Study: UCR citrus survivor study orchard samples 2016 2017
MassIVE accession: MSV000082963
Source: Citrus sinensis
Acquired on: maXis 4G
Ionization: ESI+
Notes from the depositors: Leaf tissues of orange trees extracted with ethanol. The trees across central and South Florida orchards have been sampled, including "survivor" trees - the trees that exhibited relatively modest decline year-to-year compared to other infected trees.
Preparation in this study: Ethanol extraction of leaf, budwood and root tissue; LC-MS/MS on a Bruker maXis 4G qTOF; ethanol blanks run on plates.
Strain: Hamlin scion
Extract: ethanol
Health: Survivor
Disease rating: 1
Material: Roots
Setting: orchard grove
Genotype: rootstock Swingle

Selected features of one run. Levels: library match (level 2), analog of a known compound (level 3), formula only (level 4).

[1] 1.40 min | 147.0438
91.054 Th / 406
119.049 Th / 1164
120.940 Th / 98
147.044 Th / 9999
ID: Composition C9H7O2+; not identified further. (p = 1.00).
Assigned peaks: 91.054: C7H7+ (loss of C2O2); 119.049: C8H7O+ (loss of CO); 147.044: C9H7O2+ (precursor)

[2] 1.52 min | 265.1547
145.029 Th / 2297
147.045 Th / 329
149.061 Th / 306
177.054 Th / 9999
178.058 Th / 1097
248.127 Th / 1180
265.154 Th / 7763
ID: [M+H]+ of Feruloylputrescine (C14H20N2O3); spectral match. COc1cc(C=CC(=O)NCCCCN)ccc1O. (Phenylpropanoids and polyketides > Cinnamic acids and derivatives).
Assigned peaks: 145.029: C9H5O2+; 147.045: C9H7O2+ coumaroyl acylium; 149.061: C9H9O2+; 177.054: C10H9O3+ feruloyl acylium; 248.127: C14H18NO3+ (loss of NH3); 265.154: C14H21N2O3+ (precursor)

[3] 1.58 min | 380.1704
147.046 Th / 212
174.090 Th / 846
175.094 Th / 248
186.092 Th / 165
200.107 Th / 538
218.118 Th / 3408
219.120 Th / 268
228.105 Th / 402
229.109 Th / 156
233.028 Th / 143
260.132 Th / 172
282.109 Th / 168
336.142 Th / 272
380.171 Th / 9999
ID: Likely formula C19H25NO7 ([M+H]+, ion C19H26NO7+). (p = 0.93).
Assigned peaks: 174.090: C11H12NO+; 186.092: C12H12NO+; 200.107: C13H14NO+; 218.118: C13H16NO2+; 336.142: C17H22NO6+ (loss of C2H4O); 380.171: C19H26NO7+ (precursor)

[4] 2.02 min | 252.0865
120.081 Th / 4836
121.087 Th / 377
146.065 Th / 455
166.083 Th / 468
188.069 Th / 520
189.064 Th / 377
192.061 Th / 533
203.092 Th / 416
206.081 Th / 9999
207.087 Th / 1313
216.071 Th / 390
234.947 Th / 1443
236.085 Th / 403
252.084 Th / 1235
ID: Likely formula C12H13NO5 ([M+H]+, ion C12H14NO5+). Class: Carboxylic acids and derivatives. (p = 0.92).
Structure candidates for C12H13NO5 [M+H]+, most likely first: 0.36 n-carboxyacetyl-d-phenylalanine, O=C(O)CC(=O)NC(Cc1ccccc1)C(=O)O; 0.04 O=C(CO)C(=O)NC(Cc1ccccc1)C(=O)O (in silico); 0.60 none of these
Assigned peaks: 120.081: C8H10N+; 188.069: C11H10NO2+ (loss of CH2O2 + H2O); 206.081: C11H12NO3+ (loss of CH2O2); 252.084: C12H14NO5+ (precursor)

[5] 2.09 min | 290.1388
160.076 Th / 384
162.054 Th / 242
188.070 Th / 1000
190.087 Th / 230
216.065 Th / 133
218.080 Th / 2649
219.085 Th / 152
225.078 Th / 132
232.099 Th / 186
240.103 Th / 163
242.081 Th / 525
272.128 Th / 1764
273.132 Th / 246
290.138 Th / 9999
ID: Likely formula C16H19NO4 ([M+H]+, ion C16H20NO4+). Class: Quinolines and derivatives. (p = 0.90).
Structure candidates for C16H19NO4 [M+H]+, most likely first: 0.12 Balfourodine, COc1cccc2c(=O)c3c(n(C)c12)OC(C(C)(C)O)C3; 0.12 COc1cccc2c3c(c(=O)n(C)c12)CC(C(C)(C)O)O3; 0.07 COc1c2c(nc3c(OC)cccc13)OC(C)(C)C(O)C2; 0.04 COc1c2c(nc3c(OC)cccc13)OC(C(C)(C)O)C2; 0.65 none of these
Assigned peaks: 160.076: C10H10NO+; 162.054: C9H8NO2+; 188.070: C11H10NO2+; 190.087: C11H12NO2+; 216.065: C12H10NO3+ (loss of C4H10O); 218.080: C12H12NO3+ (loss of C4H8O); 240.103: C15H14NO2+ (loss of CH6O2); 242.081: C14H12NO3+ (loss of C2H8O); 272.128: C16H18NO3+ (loss of H2O); 290.138: C16H20NO4+ (precursor)

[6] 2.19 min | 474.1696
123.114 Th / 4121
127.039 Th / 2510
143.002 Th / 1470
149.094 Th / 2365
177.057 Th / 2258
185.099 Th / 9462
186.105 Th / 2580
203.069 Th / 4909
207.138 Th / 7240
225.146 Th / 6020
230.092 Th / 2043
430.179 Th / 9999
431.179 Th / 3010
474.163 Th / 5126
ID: No confident match or formula.

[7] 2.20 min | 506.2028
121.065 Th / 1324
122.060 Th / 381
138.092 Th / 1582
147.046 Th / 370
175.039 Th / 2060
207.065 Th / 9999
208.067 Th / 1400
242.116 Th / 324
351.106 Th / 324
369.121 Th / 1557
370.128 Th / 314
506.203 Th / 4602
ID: Likely formula C25H31NO10 ([M+H]+, ion C25H32NO10+). (p = 0.98).
Structure candidates for C25H31NO10 [M+H]+, most likely first: 0.19 COc1cc(C=CC(=O)OCC2OC(Oc3ccc(CCN)cc3)C(O)C(O)C2O)cc(OC)c1O (in silico); 0.81 none of these
Assigned peaks: 121.065: C8H9O+; 138.092: C8H12NO+; 175.039: C10H7O3+; 207.065: C11H11O4+; 506.203: C25H32NO10+ (precursor)

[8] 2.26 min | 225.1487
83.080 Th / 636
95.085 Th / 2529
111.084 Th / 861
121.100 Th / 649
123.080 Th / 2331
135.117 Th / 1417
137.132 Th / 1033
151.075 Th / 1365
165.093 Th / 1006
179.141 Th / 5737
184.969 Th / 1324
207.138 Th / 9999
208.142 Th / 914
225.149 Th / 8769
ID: Composition C13H21O3+; not identified further. May be an in-source fragment. (p = 1.00).
Assigned peaks: 95.085: C7H11+; 121.100: C9H13+; 123.080: C8H11O+; 135.117: C10H15+ (loss of C3H6O3); 137.132: C10H17+ (loss of C3H4O3); 151.075: C9H11O2+ (loss of C4H10O); 179.141: C12H19O+ (loss of CH2O2); 207.138: C13H19O2+ (loss of H2O); 225.149: C13H21O3+ (precursor)

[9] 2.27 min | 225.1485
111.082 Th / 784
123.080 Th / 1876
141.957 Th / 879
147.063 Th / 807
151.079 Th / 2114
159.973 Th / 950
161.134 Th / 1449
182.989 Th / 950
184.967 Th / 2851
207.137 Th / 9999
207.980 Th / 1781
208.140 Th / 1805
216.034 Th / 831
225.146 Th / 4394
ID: Composition C13H21O3+; not identified further. (p = 0.99).
Structure candidates for C13H20O3 [M+H]+, most likely first: 0.06 Cadopherone A, CCC(C)C1=C2C(=O)OC(C)C(C)C2CO1; 0.05 Cadopherone D, CCC(C)C1=C2C(=O)OCC2C(C)C(C)O1; 0.89 none of these
Assigned peaks: 123.080: C8H11O+; 207.137: C13H19O2+ (loss of H2O); 225.146: C13H21O3+ (precursor)

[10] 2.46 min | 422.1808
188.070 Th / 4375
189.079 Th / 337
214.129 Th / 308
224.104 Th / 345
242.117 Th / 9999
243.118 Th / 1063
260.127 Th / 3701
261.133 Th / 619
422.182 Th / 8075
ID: Likely formula C21H27NO8 ([M+H]+, ion C21H28NO8+). Class: Quinolines and derivatives. (p = 0.97).
Assigned peaks: 188.070: C11H10NO2+; 242.117: C15H16NO2+; 260.127: C15H18NO3+; 422.182: C21H28NO8+ (precursor)

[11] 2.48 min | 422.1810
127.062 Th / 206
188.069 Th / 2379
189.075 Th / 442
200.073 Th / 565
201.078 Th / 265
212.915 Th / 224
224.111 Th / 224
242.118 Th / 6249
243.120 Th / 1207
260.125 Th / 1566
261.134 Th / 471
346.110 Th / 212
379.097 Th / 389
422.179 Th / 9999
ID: Likely formula C21H27NO8 ([M+H]+, ion C21H28NO8+). (p = 0.95).
Assigned peaks: 188.069: C11H10NO2+; 242.118: C15H16NO2+; 261.134: C12H21O6+; 422.179: C21H28NO8+ (precursor)

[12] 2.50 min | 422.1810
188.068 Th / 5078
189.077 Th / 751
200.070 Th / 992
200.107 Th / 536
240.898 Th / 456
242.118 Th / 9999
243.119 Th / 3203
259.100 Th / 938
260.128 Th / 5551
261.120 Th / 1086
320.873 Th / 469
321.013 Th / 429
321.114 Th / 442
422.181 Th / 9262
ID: Likely formula C21H27NO8 ([M+H]+, ion C21H28NO8+). Class: Quinolines and derivatives. (p = 0.94).
Assigned peaks: 189.077: C8H13O5+; 200.070: C12H10NO2+; 200.107: C13H14NO+; 242.118: C15H16NO2+; 260.128: C15H18NO3+; 321.114: C20H17O4+; 422.181: C21H28NO8+ (precursor)

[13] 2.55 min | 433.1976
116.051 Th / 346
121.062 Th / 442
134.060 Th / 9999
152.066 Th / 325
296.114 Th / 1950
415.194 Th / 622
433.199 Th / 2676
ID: Likely formula C22H28N2O7 ([M+H]+, ion C22H29N2O7+). Class: Benzene and substituted derivatives. (p = 0.93).
Structure candidates for C22H28N2O7 [M+H]+, most likely first: 0.19 CNc1ccccc1C(=O)OCC1OC(Oc2ccc(CCN)cc2)C(O)C(O)C1O (in silico); 0.81 none of these
Assigned peaks: 121.062: C3H9N2O3+; 134.060: C8H8NO+; 296.114: C14H18NO6+; 433.199: C22H29N2O7+ (precursor)

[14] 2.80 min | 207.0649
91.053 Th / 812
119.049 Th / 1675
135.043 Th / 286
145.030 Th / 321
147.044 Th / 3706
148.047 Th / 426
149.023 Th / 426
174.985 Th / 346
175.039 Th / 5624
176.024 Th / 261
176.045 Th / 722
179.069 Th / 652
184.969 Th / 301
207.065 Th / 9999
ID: Composition C11H11O4+; not identified further. (p = 1.00).
Assigned peaks: 91.053: C7H7+; 119.049: C8H7O+ (loss of C3H4O3); 135.043: C8H7O2+ (loss of C3H4O2); 147.044: C9H7O2+ (loss of C2H4O2); 149.023: C8H5O3+ (loss of C3H6O); 175.039: C10H7O3+ (loss of CH4O); 179.069: C10H11O3+ (loss of CO); 207.065: C11H11O4+ (precursor)

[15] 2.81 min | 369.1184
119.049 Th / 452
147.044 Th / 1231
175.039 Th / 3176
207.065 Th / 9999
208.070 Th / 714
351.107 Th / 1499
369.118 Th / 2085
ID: Composition C17H21O9+; not identified further. Class: Cinnamic acids and derivatives. (p = 1.00).
Assigned peaks: 119.049: C8H7O+; 147.044: C9H7O2+; 175.039: C10H7O3+; 207.065: C11H11O4+; 351.107: C17H19O8+ (loss of H2O); 369.118: C17H21O9+ (precursor)

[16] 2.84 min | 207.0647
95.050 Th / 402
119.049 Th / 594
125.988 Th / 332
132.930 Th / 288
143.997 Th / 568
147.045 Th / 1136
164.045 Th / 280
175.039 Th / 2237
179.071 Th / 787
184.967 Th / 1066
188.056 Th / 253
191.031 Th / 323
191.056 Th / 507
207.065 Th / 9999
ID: Composition C11H11O4+; not identified further. (p = 1.00).
Assigned peaks: 95.050: C6H7O+; 119.049: C8H7O+ (loss of C3H4O3); 147.045: C9H7O2+ (loss of C2H4O2); 175.039: C10H7O3+ (loss of CH4O); 179.071: C10H11O3+ (loss of CO); 207.065: C11H11O4+ (precursor)

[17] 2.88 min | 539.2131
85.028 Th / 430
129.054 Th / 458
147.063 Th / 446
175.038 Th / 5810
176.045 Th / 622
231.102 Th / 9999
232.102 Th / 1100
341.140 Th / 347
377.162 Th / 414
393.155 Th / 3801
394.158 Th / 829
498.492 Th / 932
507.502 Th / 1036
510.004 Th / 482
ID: Likely formula C26H34O12 ([M+H]+, ion C26H35O12+). Class: Coumarins and derivatives. (p = 0.94).
Structure candidates for C26H34O12 [M+H]+, most likely first: 0.18 CC(C)=CCc1c(OC2OC(COC3OC(C)C(O)C(O)C3O)C(O)C(O)C2O)ccc2ccc(=O)oc12 (in silico); 0.82 none of these
Assigned peaks: 85.028: C4H5O2+; 129.054: C6H9O3+; 175.038: C10H7O3+; 231.102: C14H15O3+; 393.155: C20H25O8+

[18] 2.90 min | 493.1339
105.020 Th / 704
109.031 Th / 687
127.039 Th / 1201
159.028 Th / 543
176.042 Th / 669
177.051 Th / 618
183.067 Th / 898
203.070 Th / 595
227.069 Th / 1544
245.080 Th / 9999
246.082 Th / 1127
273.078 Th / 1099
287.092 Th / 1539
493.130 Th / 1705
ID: Composition C23H25O12+; not identified further. Class: Coumarins and derivatives. (p = 0.99).
Assigned peaks: 127.039: C6H7O3+; 159.028: C6H7O5+; 203.070: C12H11O3+; 227.069: C14H11O3+; 245.080: C14H13O4+; 273.078: C15H13O5+; 287.092: C16H15O5+; 493.130: C23H25O12+ (precursor)

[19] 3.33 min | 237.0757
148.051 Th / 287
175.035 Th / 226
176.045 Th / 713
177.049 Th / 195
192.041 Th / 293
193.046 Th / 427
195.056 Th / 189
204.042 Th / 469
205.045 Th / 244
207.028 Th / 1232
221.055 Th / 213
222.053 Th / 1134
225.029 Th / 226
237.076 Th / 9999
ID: Composition C12H13O5+; not identified further. (p = 1.00).
Structure candidates for C12H12O5 [M+H]+, most likely first: 0.21 6,7,8-trimethoxychromen-2-one, COc1cc2ccc(=O)oc2c(OC)c1OC; 0.08 5,7,8-Trimethoxycoumarin, COc1cc(OC)c2ccc(=O)oc2c1OC; 0.06 8-hydroxy-5,6-dimethoxy-3-methylisochromen-1-one, COc1cc(O)c2c(=O)oc(C)cc2c1OC; 0.65 none of these
Assigned peaks: 207.028: C10H7O5+ (loss of C2H6); 237.076: C12H13O5+ (precursor)

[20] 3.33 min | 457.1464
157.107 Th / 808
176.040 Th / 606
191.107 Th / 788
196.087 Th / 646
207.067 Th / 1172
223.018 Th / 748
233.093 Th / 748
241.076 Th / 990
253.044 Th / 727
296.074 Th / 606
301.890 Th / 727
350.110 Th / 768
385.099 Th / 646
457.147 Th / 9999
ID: Unassigned.

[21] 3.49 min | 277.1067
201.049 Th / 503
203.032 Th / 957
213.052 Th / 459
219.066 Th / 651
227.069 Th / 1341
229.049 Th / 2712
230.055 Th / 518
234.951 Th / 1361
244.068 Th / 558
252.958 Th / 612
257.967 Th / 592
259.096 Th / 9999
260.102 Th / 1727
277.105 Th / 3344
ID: Composition C15H17O5+; not identified further. Class: Coumarins and derivatives. (p = 1.00).
Assigned peaks: 203.032: C11H7O4+ (loss of C4H10O); 213.052: C13H9O3+ (loss of C2H8O2); 219.066: C12H11O4+ (loss of C3H6O); 227.069: C14H11O3+ (loss of CH6O2); 229.049: C13H9O4+ (loss of C2H8O); 259.096: C15H15O4+ (loss of H2O); 277.105: C15H17O5+ (precursor)

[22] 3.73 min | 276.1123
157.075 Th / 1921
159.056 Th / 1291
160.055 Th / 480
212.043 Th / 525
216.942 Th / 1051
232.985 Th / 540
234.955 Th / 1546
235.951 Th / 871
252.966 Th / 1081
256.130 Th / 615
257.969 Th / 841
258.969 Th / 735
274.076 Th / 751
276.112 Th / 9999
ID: Not annotated.

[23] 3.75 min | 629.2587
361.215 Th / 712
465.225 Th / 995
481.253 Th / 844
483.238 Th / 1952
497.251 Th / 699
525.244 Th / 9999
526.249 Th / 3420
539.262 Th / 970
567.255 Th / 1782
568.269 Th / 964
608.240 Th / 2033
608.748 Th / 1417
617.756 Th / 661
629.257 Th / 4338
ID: Likely formula C31H42O12 ([M+Na]+, ion C31H42NaO12+). (p = 0.91).
Assigned peaks: 481.253: C27H38NaO6+; 567.255: C30H40NaO9+ (loss of CH2O3); 629.257: C31H42NaO12+ (precursor)

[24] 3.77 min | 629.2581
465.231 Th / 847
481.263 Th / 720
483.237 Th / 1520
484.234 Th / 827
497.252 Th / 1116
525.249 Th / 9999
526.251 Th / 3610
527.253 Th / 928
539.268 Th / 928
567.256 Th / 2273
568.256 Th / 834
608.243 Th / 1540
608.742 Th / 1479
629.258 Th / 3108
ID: Likely formula C31H42O12 ([M+Na]+, ion C31H42NaO12+). (p = 0.91).
Assigned peaks: 567.256: C30H40NaO9+ (loss of CH2O3); 629.258: C31H42NaO12+ (precursor)

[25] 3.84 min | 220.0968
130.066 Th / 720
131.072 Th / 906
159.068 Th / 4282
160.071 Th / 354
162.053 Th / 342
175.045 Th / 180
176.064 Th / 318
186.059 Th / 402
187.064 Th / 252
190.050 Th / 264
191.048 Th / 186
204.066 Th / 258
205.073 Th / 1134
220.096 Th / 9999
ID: Composition C12H14NO3+; not identified further. (p = 1.00).
Assigned peaks: 130.066: C9H8N+ (loss of C3H6O3); 162.053: C9H8NO2+ (loss of C3H6O); 190.050: C10H8NO3+ (loss of C2H6); 204.066: C11H10NO3+ (loss of CH4); 220.096: C12H14NO3+ (precursor)

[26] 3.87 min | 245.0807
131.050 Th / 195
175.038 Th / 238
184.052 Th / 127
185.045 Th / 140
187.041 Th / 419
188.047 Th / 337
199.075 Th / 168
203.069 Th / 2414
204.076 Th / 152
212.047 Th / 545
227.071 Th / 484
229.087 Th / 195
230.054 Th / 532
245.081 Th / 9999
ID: Likely formula C14H12O4 ([M+H]+, ion C14H13O4+). (p = 0.95).
Structure candidates for C14H12O4 [M+H]+, most likely first: 0.12 7-methoxy-8-[(E)-3-oxobut-1-enyl]chromen-2-one, COc1ccc2ccc(=O)oc2c1C=CC(C)=O; 0.07 Suberenone, COc1cc2oc(=O)ccc2cc1C=CC(C)=O; 0.81 none of these
Assigned peaks: 131.050: C9H7O+; 175.038: C10H7O3+ (loss of C4H6O); 199.075: C13H11O2+ (loss of CH2O2); 203.069: C12H11O3+ (loss of C2H2O); 227.071: C14H11O3+ (loss of H2O); 245.081: C14H13O4+ (precursor)

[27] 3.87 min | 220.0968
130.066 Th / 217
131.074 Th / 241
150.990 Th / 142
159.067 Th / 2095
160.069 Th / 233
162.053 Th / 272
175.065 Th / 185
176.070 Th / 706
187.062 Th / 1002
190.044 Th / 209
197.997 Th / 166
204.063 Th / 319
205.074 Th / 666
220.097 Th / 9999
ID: Composition C12H14NO3+; not identified further. (p = 1.00).
Assigned peaks: 130.066: C9H8N+ (loss of C3H6O3); 162.053: C9H8NO2+ (loss of C3H6O); 176.070: C10H10NO2+ (loss of C2H4O); 204.063: C11H10NO3+ (loss of CH4); 220.097: C12H14NO3+ (precursor)

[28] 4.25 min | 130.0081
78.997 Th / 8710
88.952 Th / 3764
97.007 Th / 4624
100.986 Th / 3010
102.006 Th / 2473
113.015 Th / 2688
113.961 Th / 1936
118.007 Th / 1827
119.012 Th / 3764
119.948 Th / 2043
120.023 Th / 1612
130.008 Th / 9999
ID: No confident match or formula.

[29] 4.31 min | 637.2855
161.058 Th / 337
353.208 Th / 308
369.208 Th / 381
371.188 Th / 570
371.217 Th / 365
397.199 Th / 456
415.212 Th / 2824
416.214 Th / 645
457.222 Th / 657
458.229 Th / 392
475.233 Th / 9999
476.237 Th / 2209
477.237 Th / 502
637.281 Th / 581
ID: Likely formula C32H44O13 ([M+H]+, ion C32H45O13+). (p = 0.92).
Assigned peaks: 397.199: C24H29O5+; 415.212: C24H31O6+; 457.222: C26H33O7+; 475.233: C26H35O8+; 637.281: C32H45O13+ (precursor)

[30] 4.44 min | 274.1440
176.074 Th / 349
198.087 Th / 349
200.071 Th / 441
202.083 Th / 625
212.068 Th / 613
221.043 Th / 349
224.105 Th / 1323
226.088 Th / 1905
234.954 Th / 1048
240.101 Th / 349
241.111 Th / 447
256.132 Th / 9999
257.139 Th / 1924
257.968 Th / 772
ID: Likely formula C16H19NO3 ([M+H]+, ion C16H20NO3+). Class: Quinolines and derivatives. (p = 0.95).
Structure candidates for C16H19NO3 [M+H]+, most likely first: 0.45 COc1c(C=CC(C)(C)O)c(=O)n(C)c2ccccc12; 0.55 none of these
Assigned peaks: 200.071: C12H10NO2+ (loss of C4H10O); 212.068: C13H10NO2+ (loss of C3H10O); 224.105: C15H14NO+ (loss of CH6O2); 256.132: C16H18NO2+ (loss of H2O)
